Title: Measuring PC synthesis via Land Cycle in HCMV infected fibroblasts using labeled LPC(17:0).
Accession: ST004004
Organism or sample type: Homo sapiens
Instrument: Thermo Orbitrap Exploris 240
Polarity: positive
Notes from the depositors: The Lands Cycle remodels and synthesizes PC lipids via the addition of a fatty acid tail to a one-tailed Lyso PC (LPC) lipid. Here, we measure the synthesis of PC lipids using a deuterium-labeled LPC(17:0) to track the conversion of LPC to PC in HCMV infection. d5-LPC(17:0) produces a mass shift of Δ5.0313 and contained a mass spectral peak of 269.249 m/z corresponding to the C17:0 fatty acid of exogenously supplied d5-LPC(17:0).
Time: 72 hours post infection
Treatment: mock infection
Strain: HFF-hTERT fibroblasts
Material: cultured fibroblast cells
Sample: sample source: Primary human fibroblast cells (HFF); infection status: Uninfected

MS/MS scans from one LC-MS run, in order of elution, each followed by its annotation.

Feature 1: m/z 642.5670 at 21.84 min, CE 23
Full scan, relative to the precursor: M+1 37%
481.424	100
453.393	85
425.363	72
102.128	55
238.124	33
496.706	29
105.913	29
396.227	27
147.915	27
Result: Ion formula C38H76NO6+; adduct and structure open. Estimated probability 1.00.
Fragment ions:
  425.363 C26H49O4+
  453.393 C28H53O4+ loss of C10H23NO2
  481.424 C30H57O4+ loss of C8H19NO2

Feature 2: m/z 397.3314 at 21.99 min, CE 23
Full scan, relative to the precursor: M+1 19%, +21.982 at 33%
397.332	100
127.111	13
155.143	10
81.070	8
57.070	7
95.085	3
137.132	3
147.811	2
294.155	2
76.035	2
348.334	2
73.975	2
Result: Ion formula C24H45O4+; adduct and structure open. May be an in-source fragment. Estimated probability 0.99.
Fragment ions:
  57.070 C4H9+
  81.070 C6H9+
  95.085 C7H11+
  127.111 C8H15O+
  137.132 C10H17+
  155.143 C10H19O+
  397.332 C24H45O4+ (precursor)

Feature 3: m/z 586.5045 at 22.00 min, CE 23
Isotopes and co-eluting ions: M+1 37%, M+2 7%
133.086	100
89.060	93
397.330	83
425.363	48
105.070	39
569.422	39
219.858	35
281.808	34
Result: Best ion formula, uncertain: C34H68NO6+.
Fragment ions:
  105.070 C8H9+
  425.363 C26H49O4+ loss of C8H19NO2

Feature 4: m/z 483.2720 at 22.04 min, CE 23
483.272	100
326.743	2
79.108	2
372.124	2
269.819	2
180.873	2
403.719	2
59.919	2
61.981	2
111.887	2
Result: No confident match or formula.

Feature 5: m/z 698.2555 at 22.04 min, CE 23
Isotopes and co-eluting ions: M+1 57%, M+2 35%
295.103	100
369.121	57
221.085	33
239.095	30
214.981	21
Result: Not annotated.

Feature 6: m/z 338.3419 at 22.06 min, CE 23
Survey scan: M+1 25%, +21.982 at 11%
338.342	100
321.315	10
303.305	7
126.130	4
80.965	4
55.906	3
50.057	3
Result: Ion formula C22H44NO+; adduct and structure open. Estimated probability 0.98.
Fragment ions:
  303.305 C22H39+ loss of H2O + NH3
  321.315 C22H41O+ loss of NH3
  338.342 C22H44NO+ (precursor)

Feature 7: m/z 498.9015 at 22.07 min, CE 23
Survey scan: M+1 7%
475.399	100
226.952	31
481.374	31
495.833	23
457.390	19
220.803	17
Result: No annotation.

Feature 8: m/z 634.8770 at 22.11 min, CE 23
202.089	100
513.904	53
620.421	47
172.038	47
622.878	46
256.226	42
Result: Not annotated.
